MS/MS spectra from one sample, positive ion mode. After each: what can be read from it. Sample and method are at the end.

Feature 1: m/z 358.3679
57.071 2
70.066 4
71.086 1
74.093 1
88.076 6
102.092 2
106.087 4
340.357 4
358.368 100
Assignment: Ion formula C22H48NO2+; adduct and structure open.
Peak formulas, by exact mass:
  358.368 = C22H48NO2+ (precursor)
  71.086 = C5H11+
  57.071 = C4H9+

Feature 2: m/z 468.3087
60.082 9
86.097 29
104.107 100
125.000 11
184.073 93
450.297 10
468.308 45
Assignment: lysophosphatidylcholine; LPC 14:0; C22H46NO7P; [M+H]+. The spectrum gives chain length, not branching or attachment site.
Peak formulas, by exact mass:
  468.308 = C22H47NO7P+ (precursor)
  184.073 = C5H15NO4P+
  125.000 = C2H6O4P+
  104.107 = C5H14NO+
  86.097 = C5H12N+
  60.082 = C3H10N+

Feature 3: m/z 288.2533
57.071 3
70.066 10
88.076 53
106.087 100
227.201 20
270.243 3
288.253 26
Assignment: Putatively Lauryl diethanolamide (C16H33NO3, [M+H]+): CCCCCCCCCCCC(=O)N(CCO)CCO Chain isomers are possible. Belongs to Lipids and lipid-like molecules / Fatty Acyls. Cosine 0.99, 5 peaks.
Peak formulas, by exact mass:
  288.253 = C16H34NO3+ (precursor)
  270.243 = C16H32NO2+
  227.201 = C14H27O2+
  106.087 = C4H12NO2+
  88.076 = C4H10NO+
  70.066 = C4H8N+

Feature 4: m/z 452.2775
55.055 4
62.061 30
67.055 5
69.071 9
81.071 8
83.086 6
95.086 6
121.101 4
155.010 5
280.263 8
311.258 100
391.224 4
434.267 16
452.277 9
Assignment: Lipid: LPE 16:1 (C21H42NO7P, [M+H]+). Double-bond position and branching are not determined.
Peak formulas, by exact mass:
  452.277 = C21H43NO7P+ (precursor)
  434.267 = C21H41NO6P+
  155.010 = C3H8O5P+
  121.101 = C9H13+
  95.086 = C7H11+
  83.086 = C6H11+
  81.071 = C6H9+
  69.071 = C5H9+
  67.055 = C5H7+
  62.061 = C2H8NO+
  55.055 = C4H7+

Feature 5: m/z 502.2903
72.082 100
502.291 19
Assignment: Likely formula C23H46NO7P ([M+Na]+, ion C23H46NNaO7P+). Class: Glycerophospholipids. This ion alone may not settle the call.
Peak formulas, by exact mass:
  502.291 = C23H46NNaO7P+ (precursor)
  72.082 = C4H10N+

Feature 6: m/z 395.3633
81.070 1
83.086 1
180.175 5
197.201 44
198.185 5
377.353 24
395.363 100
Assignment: Tentative composition C24H47N2O2+.
Peak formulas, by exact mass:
  395.363 = C24H47N2O2+ (precursor)
  377.353 = C24H45N2O+
  198.185 = C12H24NO+
  197.201 = C12H25N2+
  180.175 = C12H22N+

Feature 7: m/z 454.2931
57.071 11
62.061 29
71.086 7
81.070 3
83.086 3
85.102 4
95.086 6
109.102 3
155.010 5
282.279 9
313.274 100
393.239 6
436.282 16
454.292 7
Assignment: Lipid: LPE 16:0 (C21H44NO7P, [M+H]+).
Peak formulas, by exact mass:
  454.292 = C21H45NO7P+ (precursor)
  436.282 = C21H43NO6P+
  282.279 = C18H36NO+
  155.010 = C3H8O5P+
  95.086 = C7H11+
  85.102 = C6H13+
  71.086 = C5H11+
  62.061 = C2H8NO+
  57.071 = C4H9+

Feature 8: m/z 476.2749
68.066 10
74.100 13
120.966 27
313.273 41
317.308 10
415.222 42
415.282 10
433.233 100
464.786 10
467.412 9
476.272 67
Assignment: No annotation.

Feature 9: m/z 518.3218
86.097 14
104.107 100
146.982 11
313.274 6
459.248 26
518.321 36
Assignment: C24H50NO7P, seen as [M+Na]+: LPC 16:0. The spectrum gives chain length, not branching or attachment site. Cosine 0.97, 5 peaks.
Peak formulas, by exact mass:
  518.321 = C24H50NNaO7P+ (precursor)
  459.248 = C21H41NaO7P+
  313.274 = C19H37O3+
  146.982 = C2H5NaO4P+
  104.107 = C5H14NO+
  86.097 = C5H12N+

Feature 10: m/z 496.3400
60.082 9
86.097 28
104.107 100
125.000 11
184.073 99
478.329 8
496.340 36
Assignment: Fragments are those of a lysophosphatidylcholine. Mass fits LPC 16:0, C24H50NO7P, as [M+H]+. The spectrum gives chain length, not branching or attachment site.
Peak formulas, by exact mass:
  496.340 = C24H51NO7P+ (precursor)
  184.073 = C5H15NO4P+
  125.000 = C2H6O4P+
  104.107 = C5H14NO+
  86.097 = C5H12N+
  60.082 = C3H10N+

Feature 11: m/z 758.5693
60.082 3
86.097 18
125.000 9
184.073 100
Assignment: Fragments are those of a phosphatidylcholine. Mass fits PC 34:2, C42H80NO8P, as [M+H]+. Sum composition; the individual chains are not resolved.
Peak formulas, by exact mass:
  184.073 = C5H15NO4P+
  125.000 = C2H6O4P+
  86.097 = C5H12N+

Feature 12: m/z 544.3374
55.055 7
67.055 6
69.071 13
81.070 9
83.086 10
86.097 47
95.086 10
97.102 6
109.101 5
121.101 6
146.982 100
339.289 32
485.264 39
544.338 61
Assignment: Lipid LPC 18:1 (C26H52NO7P, [M+Na]+); chains and positions are not fixed.
Peak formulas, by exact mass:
  544.338 = C26H52NNaO7P+ (precursor)
  485.264 = C23H43NaO7P+
  339.289 = C19H40NaO3+
  146.982 = C2H5NaO4P+
  121.101 = C9H13+
  109.101 = C8H13+
  97.102 = C7H13+
  95.086 = C7H11+
  86.097 = C5H12N+
  83.086 = C6H11+
  81.070 = C6H9+
  69.071 = C5H9+
  67.055 = C5H7+
  55.055 = C4H7+

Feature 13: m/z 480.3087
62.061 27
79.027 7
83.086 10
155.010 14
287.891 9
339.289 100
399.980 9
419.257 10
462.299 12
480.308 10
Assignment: Fragments are those of a lysophosphatidylethanolamine. Mass fits LPE 18:1, C23H46NO7P, as [M+H]+. The chain is known only by its carbons and double bonds.
Peak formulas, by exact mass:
  480.308 = C23H47NO7P+ (precursor)
  462.299 = C23H45NO6P+
  419.257 = C21H40O6P+
  155.010 = C3H8O5P+
  83.086 = C6H11+
  62.061 = C2H8NO+

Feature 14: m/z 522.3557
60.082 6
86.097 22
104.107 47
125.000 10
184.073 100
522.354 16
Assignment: Lipid: LPC 18:1 (C26H52NO7P, [M+H]+).
Peak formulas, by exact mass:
  522.354 = C26H53NO7P+ (precursor)
  184.073 = C5H15NO4P+
  125.000 = C2H6O4P+
  104.107 = C5H14NO+
  86.097 = C5H12N+
  60.082 = C3H10N+

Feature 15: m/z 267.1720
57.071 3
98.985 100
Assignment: [M+H]+ of C12H27O4P: Tributyl phosphate, CCCCOP(=O)(OCCCC)OCCCC. Class: Organic phosphoric acids and derivatives.
Possible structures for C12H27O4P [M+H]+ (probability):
  0.91 Tributyl phosphate, CCCCOP(=O)(OCCCC)OCCCC
  0.09 other
Peak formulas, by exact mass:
  98.985 = H4O4P+

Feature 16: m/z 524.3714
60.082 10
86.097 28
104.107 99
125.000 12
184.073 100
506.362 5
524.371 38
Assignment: Fragments are those of a lysophosphatidylcholine. Mass fits LPC 18:0, C26H54NO7P, as [M+H]+.
Peak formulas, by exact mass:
  524.371 = C26H55NO7P+ (precursor)
  506.362 = C26H53NO6P+
  184.073 = C5H15NO4P+
  125.000 = C2H6O4P+
  104.107 = C5H14NO+
  86.097 = C5H12N+
  60.082 = C3H10N+

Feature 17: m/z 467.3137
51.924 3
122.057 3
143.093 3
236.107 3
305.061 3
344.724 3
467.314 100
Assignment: No confident match or formula.

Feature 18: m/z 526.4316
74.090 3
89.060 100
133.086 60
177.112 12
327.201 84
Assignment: Likely formula C27H56O8 ([M+NH4]+, ion C27H60NO8+). Class: Organooxygen compounds.
Possible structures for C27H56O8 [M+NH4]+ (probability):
  0.19 CCCCCCCCCCCCCOCCOCCOCCOCCOCCOCCOCCO
  0.10 CCCCCCCCCCCC(C)OCCOCCOCCOCCOCCOCCOCCO (in silico)
  0.71 other

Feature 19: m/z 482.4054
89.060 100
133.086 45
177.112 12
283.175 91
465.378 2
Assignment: Likely formula C25H52O7 ([M+NH4]+, ion C25H56NO7+). Class: Organooxygen compounds.
Possible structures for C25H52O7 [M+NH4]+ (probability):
  0.28 CCCCCCCCCCCCCOCCOCCOCCOCCOCCOCCO
  0.06 CCCCCCCCCCCC(C)OCCOCCOCCOCCOCCOCCO (in silico)
  0.66 other

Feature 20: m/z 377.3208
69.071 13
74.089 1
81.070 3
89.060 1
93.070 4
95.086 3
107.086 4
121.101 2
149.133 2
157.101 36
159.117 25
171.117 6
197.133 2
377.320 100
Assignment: Ion formula C28H41+; adduct and structure open.
Possible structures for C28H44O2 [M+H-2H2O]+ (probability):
  0.06 CC1=C(C=CC2=CCCC3(C)C2CCC3C(C)C=CC(C)C(C)C)CC(O)CC1O
  0.05 CC(C)C(C)C=CC(C)C1CCC2C3=C(CCC21C)C1(C)CCC(O)CC1(O)C=C3 (in silico)
  0.89 other
Peak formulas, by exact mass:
  377.320 = C28H41+ (precursor)
  197.133 = C15H17+
  171.117 = C13H15+
  159.117 = C12H15+
  157.101 = C12H13+
  149.133 = C11H17+
  121.101 = C9H13+
  107.086 = C8H11+
  95.086 = C7H11+
  93.070 = C7H9+
  81.070 = C6H9+
  69.071 = C5H9+

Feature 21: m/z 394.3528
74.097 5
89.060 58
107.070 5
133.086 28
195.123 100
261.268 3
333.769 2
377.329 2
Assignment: Likely formula C21H44O5 ([M+NH4]+, ion C21H48NO5+). Class: Organooxygen compounds.
Possible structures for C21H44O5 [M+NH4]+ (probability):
  0.13 2-[2-[2-(2-tridecoxyethoxy)ethoxy]ethoxy]ethanol, CCCCCCCCCCCCCOCCOCCOCCOCCO
  0.06 2-[2-[2-(2-tridecan-7-yloxyethoxy)ethoxy]ethoxy]ethanol, CCCCCCC(CCCCCC)OCCOCCOCCOCCO
  0.04 CCCCCCCCCCCC(C)OCCOCCOCCOCCO (in silico)
  0.77 other
Peak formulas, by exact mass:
  195.123 = C8H19O5+
  107.070 = C4H11O3+

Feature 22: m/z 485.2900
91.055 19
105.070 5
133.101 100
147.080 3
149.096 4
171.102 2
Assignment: Level 3: C29H40O6 | [M+H]+ | CCCc1ccc(C2OC(C(O)CO)C3OC(c4ccc(CCC)cc4)OC(CCC)C3O2)cc1 or isomer. (Benzene and substituted derivatives). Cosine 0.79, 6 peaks.
Peak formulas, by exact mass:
  149.096 = C10H13O+
  147.080 = C10H11O+
  133.101 = C10H13+
  105.070 = C8H9+
  91.055 = C7H7+

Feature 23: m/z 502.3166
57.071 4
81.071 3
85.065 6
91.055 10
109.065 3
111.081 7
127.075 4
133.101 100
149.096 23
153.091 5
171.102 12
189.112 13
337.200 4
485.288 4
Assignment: C29H40O6, [M+NH4]+: CCCc1ccc(C2OC(C(O)CO)C3OC(c4ccc(CCC)cc4)OC(CCC)C3O2)cc1 or an isomer (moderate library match). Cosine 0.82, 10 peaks.
Peak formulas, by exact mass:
  189.112 = C9H17O4+
  171.102 = C9H15O3+
  153.091 = C9H13O2+
  149.096 = C10H13O+
  133.101 = C10H13+
  109.065 = C7H9O+
  91.055 = C7H7+
  85.065 = C5H9O+

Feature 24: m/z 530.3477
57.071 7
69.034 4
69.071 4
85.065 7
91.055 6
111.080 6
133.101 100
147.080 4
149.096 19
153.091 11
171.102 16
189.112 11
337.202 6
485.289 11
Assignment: Ion formula C31H48NO6+; adduct and structure open. Class: Benzene and substituted derivatives.
Peak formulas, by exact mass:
  337.202 = C19H29O5+
  189.112 = C9H17O4+
  171.102 = C9H15O3+
  153.091 = C9H13O2+
  149.096 = C10H13O+
  133.101 = C10H13+
  111.080 = C7H11O+
  91.055 = C7H7+
  85.065 = C5H9O+
  69.071 = C5H9+
  57.071 = C4H9+

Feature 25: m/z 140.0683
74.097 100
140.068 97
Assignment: No confident match or formula.

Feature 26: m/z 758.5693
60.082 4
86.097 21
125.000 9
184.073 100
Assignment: Lipid: PC 34:2 (C42H80NO8P, [M+H]+). Sum composition; the individual chains are not resolved.
Peak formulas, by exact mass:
  184.073 = C5H15NO4P+
  125.000 = C2H6O4P+
  86.097 = C5H12N+
  60.082 = C3H10N+

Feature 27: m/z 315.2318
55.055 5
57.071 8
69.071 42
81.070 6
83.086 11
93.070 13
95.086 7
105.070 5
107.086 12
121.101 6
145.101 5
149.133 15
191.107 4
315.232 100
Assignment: Ion formula C21H31O2+; adduct and structure open.
Peak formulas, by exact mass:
  315.232 = C21H31O2+ (precursor)
  191.107 = C12H15O2+
  149.133 = C11H17+
  145.101 = C11H13+
  121.101 = C9H13+
  107.086 = C8H11+
  105.070 = C8H9+
  95.086 = C7H11+
  93.070 = C7H9+
  83.086 = C6H11+
  81.070 = C6H9+
  69.071 = C5H9+
  57.071 = C4H9+
  55.055 = C4H7+

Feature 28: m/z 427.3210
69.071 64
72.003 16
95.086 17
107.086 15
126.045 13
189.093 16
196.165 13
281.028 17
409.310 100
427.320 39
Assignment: Ion formula C28H43O3+; adduct and structure open.
Peak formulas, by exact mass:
  427.320 = C28H43O3+ (precursor)
  409.310 = C28H41O2+
  107.086 = C8H11+
  95.086 = C7H11+
  69.071 = C5H9+

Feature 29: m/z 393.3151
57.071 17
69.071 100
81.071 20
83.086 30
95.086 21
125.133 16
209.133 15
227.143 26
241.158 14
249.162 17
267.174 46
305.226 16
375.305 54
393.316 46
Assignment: Ion formula C28H41O+; adduct and structure open. Class: Steroids and steroid derivatives.
Peak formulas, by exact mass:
  393.316 = C28H41O+ (precursor)
  375.305 = C28H39+
  209.133 = C16H17+
  125.133 = C9H17+
  95.086 = C7H11+
  83.086 = C6H11+
  81.071 = C6H9+
  69.071 = C5H9+
  57.071 = C4H9+

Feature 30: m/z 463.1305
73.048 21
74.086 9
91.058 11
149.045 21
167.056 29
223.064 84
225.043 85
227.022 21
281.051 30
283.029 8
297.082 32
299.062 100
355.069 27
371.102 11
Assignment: [M+H-2H2O]+ of C23H25F3N2O5S; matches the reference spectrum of CC1CN(c2ccc(OC(F)(F)F)cc2)CC(C)N1S(=O)(=O)c1cccc2c1CC(C(=O)O)C2. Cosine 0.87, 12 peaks.
Peak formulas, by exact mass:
  355.069 = C19H14FNO3S+•
  299.062 = C16H13NO3S+•
  297.082 = C17H15NO2S+•
  281.051 = C16H11NO2S+•
  91.058 = C4H11S+

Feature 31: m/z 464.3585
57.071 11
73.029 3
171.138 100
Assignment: [M+NH4]+ of C24H46O7: Tetraethylene glycol di(2-ethylhexanoate), CCCCC(CC)C(=O)OCCOCCOCCOCCOC(=O)C(CC)CCCC. Class: Fatty Acyls.
Possible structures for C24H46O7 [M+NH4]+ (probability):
  0.91 Tetraethylene glycol di(2-ethylhexanoate), CCCCC(CC)C(=O)OCCOCCOCCOCCOC(=O)C(CC)CCCC
  0.09 other
Peak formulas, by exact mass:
  171.138 = C10H19O2+ (piece *CCOC(=O)C(CC)CCCC)
  57.071 = C4H9+ (piece *CCCC)

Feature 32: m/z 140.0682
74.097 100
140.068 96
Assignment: Unknown.

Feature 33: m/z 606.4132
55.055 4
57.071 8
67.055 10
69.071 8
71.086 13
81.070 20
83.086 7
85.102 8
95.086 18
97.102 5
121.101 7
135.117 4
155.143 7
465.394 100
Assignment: phosphatidylethanolamine; PE 26:1; C31H60NO8P; [M+H]+. Sum composition; the individual chains are not resolved.
Peak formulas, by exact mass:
  465.394 = C29H53O4+
  155.143 = C10H19O+
  135.117 = C10H15+
  121.101 = C9H13+
  97.102 = C7H13+
  95.086 = C7H11+
  85.102 = C6H13+
  83.086 = C6H11+
  81.070 = C6H9+
  71.086 = C5H11+
  69.071 = C5H9+
  67.055 = C5H7+
  57.071 = C4H9+
  55.055 = C4H7+
